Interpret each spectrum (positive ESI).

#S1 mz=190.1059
> 70.0647=64 "C4H8N+"
> 82.0636=54 "C5H8N+"
> 83.0475=118 "C5H7O+"
> 84.0795=98 "C5H10N+"
> 98.0945=1000 "C6H12N+ (C2H4O4 lost)"
> 99.0967=49
> 101.0582=162
> 126.0894=659 "C7H12NO+ (CH2O2 + H2O lost)"
> 144.1003=194 "C7H14NO2+ (CH2O2 lost)"
Annotation: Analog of Azelaic acid (O=C(O)CCCCCCCC(=O)O); mass difference +0.9952, +N -CH. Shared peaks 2, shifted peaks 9. Ion C8H16NO4+, neutral C8H15NO4. The formula is firmer than the structure. Observed at 0.3 min.

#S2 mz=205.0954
> 91.0539=77 "C7H7+"
> 112.1079=61
> 115.0525=112 "C9H7+ (C2H6N2O2 lost)"
> 117.0577=175
> 118.0631=1000 "C8H8N+ from *c1c[nH]c2ccccc12"
> 119.0669=98
> 127.0546=47 "C10H7+ (CH6N2O2 lost)"
> 130.0647=198 "C9H8N+ indolylmethyl (quinolinium)"
> 132.0792=284 "C9H10N+ from *Cc1c[nH]c2ccccc12"
> 142.0627=291 "C10H8N+ (CH5NO2 lost)"
> 143.0701=358
> 144.0788=484 "C10H10N+ (CH3NO2 lost)"
> 146.0580=822 "C9H8NO+ (C2H5NO lost)"
> 147.0604=77
> 159.0888=221 "C10H11N2+ tryptophan immonium"
> 160.0736=100
> 170.0577=141 "C11H8NO+ (H2O + NH3 lost)"
> 188.0685=180 "C11H10NO2+ (NH3 lost)"
Annotation: [M+H]+ of Tryptophan (C11H12N2O2); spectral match. NC(Cc1c[nH]c2ccccc12)C(=O)O. Observed at 0.9 min.

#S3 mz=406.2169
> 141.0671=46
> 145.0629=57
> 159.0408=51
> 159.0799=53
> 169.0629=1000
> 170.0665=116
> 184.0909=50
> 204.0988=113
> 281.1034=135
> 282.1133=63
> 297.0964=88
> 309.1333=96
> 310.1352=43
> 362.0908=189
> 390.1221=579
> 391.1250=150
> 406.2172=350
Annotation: No annotation. Observed at 3.7 min.

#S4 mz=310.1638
> 119.0497=104 "C8H7O+"
> 120.0793=65
> 147.0399=62
> 175.0375=399
> 207.0640=369 "C11H11O4+ from *C(=O)C=Cc1cc(OC)c(O)c(OC)c1"
> 251.0908=1000 "C13H15O5+ from *CCOC(=O)C=Cc1cc(OC)c(O)c(OC)c1"
> 252.0948=161
> 253.0949=41
Annotation: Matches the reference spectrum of Sinapine. Formula C16H24NO5, ion [M]+, structure O(CC[N+](C)(C)C)C(=O)C=Cc1cc(OC)c(O)c(OC)c1. Observed at 2.7 min.

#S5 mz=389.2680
> 133.0994=304 "C10H13+"
> 143.0840=267 "C11H11+"
> 145.0996=300 "C11H13+"
> 157.0996=364 "C12H13+"
> 159.1149=246 "C12H15+"
> 169.0999=203 "C13H13+"
> 171.1162=198 "C13H15+"
> 175.1102=238 "C12H15O+"
> 183.1153=282 "C14H15+"
> 185.1302=230 "C14H17+"
> 197.1309=318 "C15H17+"
> 199.1466=268 "C15H19+"
> 209.1313=262 "C16H17+"
> 211.1460=288 "C16H19+"
> 225.1618=270 "C17H21+"
> 227.1419=309 "C16H19O+"
> 235.1469=219
> 243.1368=241 "C16H19O2+"
> 245.1517=318 "C16H21O2+"
> 253.1574=225
> 307.2407=196 "C23H31+ (CH6O4 lost)"
> 311.1997=187 "C21H27O2+ (C3H10O2 lost)"
> 317.2260=351 "C24H29+ (H8O4 lost)"
> 335.2360=804 "C24H31O+ (3 H2O lost)"
> 336.2391=247
> 353.2467=1000 "C24H33O2+ (2 H2O lost)"
> 354.2507=217
> 371.2566=262 "C24H35O3+ (H2O lost)"
Annotation: Ion formula C24H37O4+; adduct and structure open. Class: Steroids and steroid derivatives. Estimated probability 1.00. Observed at 4.8 min.

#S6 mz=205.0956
> 91.0525=75 "C7H7+"
> 115.0526=168 "C9H7+ (C2H6N2O2 lost)"
> 117.0584=102
> 118.0633=969 "C8H8N+ from *c1c[nH]c2ccccc12"
> 119.0687=66
> 130.0630=133 "C9H8N+ indolylmethyl (quinolinium)"
> 132.0794=254 "C9H10N+ from *Cc1c[nH]c2ccccc12"
> 142.0633=213 "C10H8N+ (CH5NO2 lost)"
> 143.0710=420
> 144.0788=397 "C10H10N+ (CH3NO2 lost)"
> 145.0830=40
> 146.0582=1000 "C9H8NO+ (C2H5NO lost)"
> 147.0611=73
> 159.0904=154 "C10H11N2+ tryptophan immonium"
> 170.0587=207 "C11H8NO+ (H2O + NH3 lost)"
> 188.0689=146 "C11H10NO2+ (NH3 lost)"
Annotation: [M+H]+, C11H12N2O2, NC(Cc1c[nH]c2ccccc12)C(=O)O, Tryptophan [level 2]. Observed at 0.8 min.

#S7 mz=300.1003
> 65.0372=41 "C5H5+"
> 93.0319=154 "C6H5O+"
> 108.0422=280 "C6H6NO+"
> 134.0582=1000 "C8H8NO+"
> 135.0612=103
> 150.0539=75 "C8H8NO2+"
> 156.0093=127 "C6H6NO2S+"
> 162.0654=117 "C8H8N3O+"
> 198.0201=746 "C8H8NO3S+"
Annotation: C12H18N3O4S+; most likely C12H17N3O4S as [M+H]+. No structure assigned. Class: Benzene and substituted derivatives. Estimated probability 0.91. Observed at 1.5 min.

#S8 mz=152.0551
> 107.0336=59
> 110.0331=344 "C4H4N3O+ (CH2N2 lost)"
> 135.0286=1000 "C5H3N4O+ (NH3 lost)"
> 136.0302=52
> 152.0548=221 "C5H6N5O+ (precursor)"
Annotation: Neutral formula C5H5N5O ([M+H]+); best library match guanine, SMILES Nc1nc(=O)c2[nH]cnc2[nH]1. Ambiguous: Isoguanine (Nc1nc(=O)[nH]c2nc[nH]c12) fits too. Observed at 0.4 min.

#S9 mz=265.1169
> 83.0593=87 "C4H7N2+"
> 84.0423=239 "C4H6NO+"
> 91.0533=393 "C7H7+ benzyl/tropylium"
> 129.0649=100 "C5H9N2O2+"
> 130.0482=1000 "C5H8NO3+ from *C(CCC(N)=O)C(=O)O"
> 131.0521=58
> 136.0740=155 "C8H10NO+ from *NC(=O)Cc1ccccc1"
> 147.0743=100 "C5H11N2O3+ from *NC(CCC(N)=O)C(=O)O"
Annotation: [M+H]+, C13H16N2O4, NC(=O)CCC(NC(=O)Cc1ccccc1)C(=O)O, Phenylacetylglutamine [level 2]. Belongs to Organic acids and derivatives / Carboxylic acids and derivatives. Observed at 1.6 min.

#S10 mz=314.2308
> 85.0265=1000 "C4H5O2+"
> 86.0296=67
> 144.0991=120 "C7H14NO2+"
> 153.1248=137 "C10H17O+"
> 157.0463=215 "C7H9O4+"
> 255.1562=223 "C14H23O4+ (C3H9N lost)"
> 314.2310=215 "C17H32NO4+ (precursor)"
Annotation: CAR 10:1, C17H31NO4, [M+H]+; acylcarnitine by its class-specific fragments. Observed at 4.4 min.

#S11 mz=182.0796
> 77.0385=46 "C6H5+"
> 91.0526=1000 "C7H7+ (C2H5NO3 lost)"
> 92.0538=67
> 95.0479=389 "C6H7O+ (C3H5NO2 lost)"
> 107.0474=242 "C7H7O+ (C2H5NO2 lost)"
> 109.0616=45
> 110.0330=41
> 118.0642=61
> 119.0469=523 "C8H7O+ (CH5NO2 lost)"
> 120.0448=44
> 123.0423=545 "C7H7O2+ (C2H5NO lost)"
> 124.0474=88
> 136.0741=596 "C8H10NO+ (CH2O2 lost)"
> 137.0445=41
> 137.0763=54
> 147.0412=53
> 148.0380=516
> 149.0421=41
> 165.0403=60
> 166.0480=99
> 167.0422=208
Annotation: [M+H]+ of C9H11NO3. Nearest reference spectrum Tyrosine, NC(Cc1ccc(O)cc1)C(=O)O; the fit is partial, so an isomer is as likely. Observed at 0.4 min.

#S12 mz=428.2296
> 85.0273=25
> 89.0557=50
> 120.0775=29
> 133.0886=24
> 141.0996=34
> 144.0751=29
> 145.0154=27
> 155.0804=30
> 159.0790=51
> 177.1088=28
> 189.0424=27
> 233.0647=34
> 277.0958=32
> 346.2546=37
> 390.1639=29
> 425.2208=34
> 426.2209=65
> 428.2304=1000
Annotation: Unassigned. Observed at 3.7 min.

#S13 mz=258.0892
> 84.0426=66 "C4H6NO+"
> 92.0477=536 "C6H6N+"
> 93.0511=95
> 100.0741=51 "C5H10NO+"
> 103.0845=317 "C4H11N2O+"
> 108.0426=992 "C6H6NO+"
> 109.0461=88
> 110.0599=45 "C6H8NO+"
> 128.1059=78 "C7H14NO+"
> 156.0095=1000 "C6H6NO2S+"
> 157.0132=51
> 229.0509=40
Annotation: C10H16N3O3S+; most likely C10H15N3O3S as [M+H]+. No structure assigned. Class: Benzene and substituted derivatives. Estimated probability 0.95. Observed at 0.6 min.

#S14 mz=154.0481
> 78.0332=31 "C5H4N+ (C2H4O3 lost)"
> 80.0109=34 "C4H2NO+ (C3H6O2 lost)"
> 80.0478=102 "C5H6N+ (C2H2O3 lost)"
> 82.0635=26 "C5H8N+ (C2O3 lost)"
> 94.0280=21 "C5H4NO+ (C2H4O2 lost)"
> 95.0125=29 "C5H3O2+ (C2H5NO lost)"
> 95.0366=32
> 96.0408=26
> 108.0426=489 "C6H6NO+ (CH2O2 lost)"
> 110.0587=173 "C6H8NO+ (CO2 lost)"
> 111.0298=20
> 122.0224=23 "C6H4NO2+ (CH4O lost)"
> 126.0538=111 "C6H8NO2+ (CO lost)"
> 136.0363=39 "C7H6NO2+ (H2O lost)"
> 140.0322=45 "C6H6NO3+ (CH2 lost)"
> 154.0483=1000 "C7H8NO3+ (precursor)"
Annotation: C7H8NO3+; most likely C7H7NO3 as [M+H]+. No structure assigned. Class: Pyridines and derivatives. Estimated probability 0.99. Observed at 0.5 min.
Ranked candidates for C7H7NO3 [M+H]+: 1-Methyl-6-oxo-1,6-dihydropyridine-3-carboxylic acid, Cn1cc(C(=O)O)ccc1=O (0.19); other (0.81)

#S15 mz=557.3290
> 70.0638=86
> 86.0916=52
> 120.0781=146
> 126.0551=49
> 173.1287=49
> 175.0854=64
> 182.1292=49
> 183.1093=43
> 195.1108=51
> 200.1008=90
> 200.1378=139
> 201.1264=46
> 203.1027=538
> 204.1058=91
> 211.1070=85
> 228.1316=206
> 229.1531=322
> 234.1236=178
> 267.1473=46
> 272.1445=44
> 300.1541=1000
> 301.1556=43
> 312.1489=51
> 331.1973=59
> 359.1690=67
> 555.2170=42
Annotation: Not annotated. Observed at 2.9 min.

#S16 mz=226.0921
> 110.0332=118 "C4H4N3O+"
> 135.0285=540 "C5H3N4O+ (C3H9NO2 lost)"
> 142.0847=54
> 152.0550=1000 "C5H6N5O+ protonated guanine"
> 153.0397=89 "C5H5N4O2+ (C3H7NO lost)"
Annotation: Neutral formula C8H11N5O3 ([M+H]+); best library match Acyclovir, SMILES O=c1[nH]c(N)nc2c1ncn2COCCO. Observed at 0.3 min.

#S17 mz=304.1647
> 130.0629=1000 "C9H8N+"
> 131.0659=64
> 132.0777=79 "C9H10N+"
> 142.0635=96 "C10H8N+"
> 144.0811=137 "C10H10N+"
> 146.0592=137 "C9H8NO+"
> 158.0564=76
> 159.0909=314 "C10H11N2+"
> 160.0764=49
> 170.0574=98 "C11H8NO+"
> 175.0829=53 "C10H11N2O+"
> 178.9764=62
> 188.0688=364 "C11H10NO2+"
> 189.0722=81
> 205.0968=76 "C11H13N2O2+ (C5H9NO lost)"
> 287.1376=80 "C16H19N2O3+ (NH3 lost)"
Annotation: Ion formula C16H22N3O3+; adduct and structure open. Class: Carboxylic acids and derivatives. Estimated probability 0.98. Observed at 2.4 min.

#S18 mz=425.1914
> 178.0796=78
> 196.0956=323 "C10H14NO3+"
> 197.0968=61
> 214.1071=343
> 215.1074=70
> 232.1132=68 "C10H18NO5+"
> 233.1199=52
> 244.1021=80 "C7H18NO8+"
> 263.1389=137
> 292.1219=53
> 353.1572=49 "C18H25O7+ (C2H4N2O lost)"
> 389.1695=1000 "C20H25N2O6+ (2 H2O lost)"
> 390.1733=348
> 391.1824=47
> 407.1841=44
Annotation: C20H29N2O8+; most likely C20H28N2O8 as [M+H]+. No structure assigned. Class: Carboxylic acids and derivatives. Estimated probability 0.97. Observed at 1.1 min.
Ranked candidates for C20H28N2O8 [M+H]+: O=C(O)C(Cc1ccccc1)NC(=O)C1CCCN1CC(=O)C(O)C(O)C(O)CO (in silico) (0.18); O=C(O)C(Cc1ccccc1)NC(=O)C1CCCN1CC1(O)OC(CO)C(O)C1O (in silico) (0.06); other (0.76)

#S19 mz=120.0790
> 77.0372=407 "C6H5+ (C2H5N lost)"
> 91.0524=615 "C7H7+ (CH3N lost)"
> 92.0537=70
> 95.0467=46
> 102.0449=73
> 103.0523=1000 "C8H7+ (NH3 lost)"
> 104.0562=125
> 105.0430=179
> 118.0622=77
> 120.0797=144 "C8H10N+ (precursor)"
Annotation: Ion formula C8H10N+; adduct and structure open. Estimated probability 1.00. Observed at 0.4 min.

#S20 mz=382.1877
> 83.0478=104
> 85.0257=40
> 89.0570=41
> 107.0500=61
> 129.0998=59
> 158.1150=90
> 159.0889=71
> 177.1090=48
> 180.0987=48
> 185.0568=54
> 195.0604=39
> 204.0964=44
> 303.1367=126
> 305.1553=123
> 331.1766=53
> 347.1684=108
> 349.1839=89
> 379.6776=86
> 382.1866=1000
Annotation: No confident match or formula. Observed at 3.5 min.

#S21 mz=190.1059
> 70.0633=46 "C4H8N+"
> 82.0644=70 "C5H8N+"
> 83.0473=76 "C5H7O+"
> 84.0802=74 "C5H10N+"
> 96.0668=57
> 98.0945=1000 "C6H12N+ (C2H4O4 lost)"
> 100.0723=43
> 101.0578=234 "C5H9O2+ (C3H7NO2 lost)"
> 109.0738=49
> 126.0895=738 "C7H12NO+ (CH2O2 + H2O lost)"
> 128.0617=65
> 144.1013=197 "C7H14NO2+ (CH2O2 lost)"
> 170.0903=46
Annotation: Ion formula C8H16NO4+; adduct and structure open. Class: Carboxylic acids and derivatives. Estimated probability 1.00. Observed at 0.3 min.

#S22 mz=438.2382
> 119.0483=94 "C8H7O+"
> 147.0423=1000 "C9H7O2+"
> 148.0467=172
> 203.0947=56
> 204.1009=727 "C12H14NO2+"
> 205.1033=96
> 218.1133=56
> 221.1260=76 "C12H17N2O2+"
> 275.1742=118
> 276.1765=44
> 291.0635=50
> 292.2012=364
> 293.2031=65
> 348.1212=183
> 349.1184=50
> 419.1977=45
> 436.2211=163
> 438.2383=102 "C25H32N3O4+ (precursor)"
Annotation: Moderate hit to Dicoumaroyl Spermidine, O=C(C=Cc1ccc(O)cc1)NCCCCNCCCNC(=O)C=Cc1ccc(O)cc1; C25H31N3O4 as [M+H]+. The formula is firmer than the structure. Observed at 3.3 min.

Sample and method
Organism or sample type: Homo sapiens
Mass spectrometer: maXis
Preparation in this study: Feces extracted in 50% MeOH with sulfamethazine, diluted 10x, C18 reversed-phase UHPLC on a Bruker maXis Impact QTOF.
Sample metadata: clinical group: HIV infection with opioid and methamphetamine addiction; treatment: no buffer; extract: 50% methanol; method: C18 RP-UHPLC, Bruker maXis Impact; material: feces
Dataset: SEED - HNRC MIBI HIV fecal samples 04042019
